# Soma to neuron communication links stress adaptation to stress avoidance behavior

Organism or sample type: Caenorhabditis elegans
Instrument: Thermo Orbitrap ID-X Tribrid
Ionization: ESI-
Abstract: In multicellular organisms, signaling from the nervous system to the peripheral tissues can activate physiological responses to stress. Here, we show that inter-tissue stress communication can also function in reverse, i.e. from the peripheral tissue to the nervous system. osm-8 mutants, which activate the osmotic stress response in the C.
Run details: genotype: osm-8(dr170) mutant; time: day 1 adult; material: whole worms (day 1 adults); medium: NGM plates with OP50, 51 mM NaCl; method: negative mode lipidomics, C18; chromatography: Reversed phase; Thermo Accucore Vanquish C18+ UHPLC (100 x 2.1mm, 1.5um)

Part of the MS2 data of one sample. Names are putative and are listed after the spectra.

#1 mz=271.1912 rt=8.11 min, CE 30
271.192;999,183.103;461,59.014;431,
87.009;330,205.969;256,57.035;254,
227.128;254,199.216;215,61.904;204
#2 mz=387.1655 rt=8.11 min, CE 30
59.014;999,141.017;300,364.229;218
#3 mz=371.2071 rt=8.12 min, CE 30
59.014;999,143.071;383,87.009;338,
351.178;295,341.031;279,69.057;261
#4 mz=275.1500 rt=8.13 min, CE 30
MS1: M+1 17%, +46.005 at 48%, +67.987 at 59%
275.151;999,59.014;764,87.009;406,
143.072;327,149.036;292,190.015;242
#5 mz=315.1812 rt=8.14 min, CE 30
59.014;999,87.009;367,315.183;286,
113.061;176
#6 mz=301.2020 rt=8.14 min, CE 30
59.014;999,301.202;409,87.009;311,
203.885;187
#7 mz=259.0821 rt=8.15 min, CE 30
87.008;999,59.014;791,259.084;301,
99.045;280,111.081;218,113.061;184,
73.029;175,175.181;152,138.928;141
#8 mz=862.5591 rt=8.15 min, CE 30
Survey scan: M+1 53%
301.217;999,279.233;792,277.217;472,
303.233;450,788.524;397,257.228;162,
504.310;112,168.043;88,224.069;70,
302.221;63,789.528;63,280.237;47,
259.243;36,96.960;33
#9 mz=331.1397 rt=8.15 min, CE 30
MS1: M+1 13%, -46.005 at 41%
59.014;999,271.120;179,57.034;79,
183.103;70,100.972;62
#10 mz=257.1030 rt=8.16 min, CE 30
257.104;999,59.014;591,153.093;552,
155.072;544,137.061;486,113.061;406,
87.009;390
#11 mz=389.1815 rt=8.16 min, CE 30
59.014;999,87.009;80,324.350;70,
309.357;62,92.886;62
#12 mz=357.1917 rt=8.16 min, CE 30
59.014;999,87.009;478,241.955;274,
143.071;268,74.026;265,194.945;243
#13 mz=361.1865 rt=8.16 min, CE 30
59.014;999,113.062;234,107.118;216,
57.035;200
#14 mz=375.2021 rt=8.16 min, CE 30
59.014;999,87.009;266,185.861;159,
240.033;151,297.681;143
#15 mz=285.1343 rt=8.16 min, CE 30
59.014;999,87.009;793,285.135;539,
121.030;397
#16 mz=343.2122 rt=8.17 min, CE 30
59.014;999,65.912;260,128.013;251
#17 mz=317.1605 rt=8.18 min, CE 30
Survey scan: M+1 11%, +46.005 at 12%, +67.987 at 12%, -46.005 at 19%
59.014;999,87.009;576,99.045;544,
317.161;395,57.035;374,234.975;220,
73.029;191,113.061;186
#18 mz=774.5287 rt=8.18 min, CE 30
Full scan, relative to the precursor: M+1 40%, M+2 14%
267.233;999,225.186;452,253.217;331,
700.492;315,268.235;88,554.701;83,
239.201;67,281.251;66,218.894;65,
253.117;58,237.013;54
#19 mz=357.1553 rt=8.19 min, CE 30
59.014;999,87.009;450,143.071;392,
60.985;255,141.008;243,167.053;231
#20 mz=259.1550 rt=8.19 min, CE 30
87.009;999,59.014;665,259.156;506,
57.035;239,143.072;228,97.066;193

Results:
1 (271.1912): Composition C15H27O4-; not identified further. (p = 0.97).
Peaks: 271.192 = C15H27O4- precursor; 227.128 = C12H19O4-; 183.103 = C10H15O3-; 87.009 = C3H3O3-; 59.014 = C2H3O2-; 57.035 = C3H5O-
2 (387.1655): Composition C18H27O9-; not identified further. (p = 0.90).
Peaks: 59.014 = C2H3O2-
3 (371.2071): Composition C19H31O7-; not identified further. (p = 0.96).
Peaks: 143.071 = C7H11O3-; 87.009 = C3H3O3-; 59.014 = C2H3O2-
4 (275.1500): Composition C13H23O6-; not identified further. (p = 0.93).
Peaks: 275.151 = C13H23O6- precursor; 143.072 = C7H11O3-; 87.009 = C3H3O3-; 59.014 = C2H3O2-
5 (315.1812): Composition C16H27O6-; not identified further. (p = 0.99).
Peaks: 315.183 = C16H27O6- precursor; 113.061 = C6H9O2-; 87.009 = C3H3O3-; 59.014 = C2H3O2-
6 (301.2020): Composition C16H29O5-; not identified further. (p = 0.91).
Peaks: 301.202 = C16H29O5- precursor; 87.009 = C3H3O3-; 59.014 = C2H3O2-
7 (259.0821): Composition C11H15O7-; not identified further.
Peaks: 259.084 = C11H15O7- precursor; 113.061 = C6H9O2-; 111.081 = C7H11O-; 99.045 = C5H7O2-; 87.008 = C3H3O3-; 73.029 = C3H5O2-; 59.014 = C2H3O2-
8 (862.5591): Fragments are those of a phosphatidylcholine. Mass fits PC 38:7, C46H78NO8P, as [M+CH3COO]-.
Peaks: 788.524 = C45H75NO8P-; 504.310 = C25H47NO7P-; 303.233 = C20H31O2-; 301.217 = C20H29O2-; 279.233 = C18H31O2-; 277.217 = C18H29O2-; 257.228 = C19H29-; 224.069 = C7H15NO5P-; 168.043 = C4H11NO4P-
9 (331.1397): Composition C15H23O8-; not identified further. (p = 0.99).
Peaks: 271.120 = C13H19O6-; 183.103 = C10H15O3-; 59.014 = C2H3O2-; 57.034 = C3H5O-
10 (257.1030): Composition C12H17O6-; not identified further. (p = 0.98).
Peaks: 257.104 = C12H17O6- precursor; 155.072 = C8H11O3-; 153.093 = C9H13O2-; 137.061 = C8H9O2-; 113.061 = C6H9O2-; 87.009 = C3H3O3-; 59.014 = C2H3O2-
11 (389.1815): Composition C18H29O9-; not identified further. (p = 0.95).
Peaks: 87.009 = C3H3O3-; 59.014 = C2H3O2-
12 (357.1917): Composition C18H29O7-; not identified further.
Peaks: 143.071 = C7H11O3-; 87.009 = C3H3O3-; 59.014 = C2H3O2-
13 (361.1865): Composition C17H29O8-; not identified further.
Peaks: 113.062 = C6H9O2-; 59.014 = C2H3O2-; 57.035 = C3H5O-
14 (375.2021): Composition C18H31O8-; not identified further.
Peaks: 87.009 = C3H3O3-; 59.014 = C2H3O2-
15 (285.1343): Composition C14H21O6-; not identified further.
Peaks: 285.135 = C14H21O6- precursor; 121.030 = C7H5O2-; 87.009 = C3H3O3-; 59.014 = C2H3O2-
16 (343.2122): Composition C18H31O6-; not identified further. (p = 0.94).
Peaks: 59.014 = C2H3O2-
17 (317.1605): Composition C15H25O7-; not identified further.
Peaks: 317.161 = C15H25O7- precursor; 113.061 = C6H9O2-; 99.045 = C5H7O2-; 87.009 = C3H3O3-; 73.029 = C3H5O2-; 59.014 = C2H3O2-; 57.035 = C3H5O-
18 (774.5287): PC 14:1_17:1, C39H74NO8P, [M+CH3COO]-; phosphatidylcholine by its class-specific fragments.
Peaks: 700.492 = C38H71NO8P-; 267.233 = C17H31O2-; 253.217 = C16H29O2-; 225.186 = C14H25O2-
19 (357.1553): Composition C17H25O8-; not identified further. (p = 0.96).
Peaks: 143.071 = C7H11O3-; 87.009 = C3H3O3-; 59.014 = C2H3O2-
20 (259.1550): Composition C13H23O5-; not identified further.
Peaks: 259.156 = C13H23O5- precursor; 143.072 = C7H11O3-; 97.066 = C6H9O-; 87.009 = C3H3O3-; 59.014 = C2H3O2-; 57.035 = C3H5O-
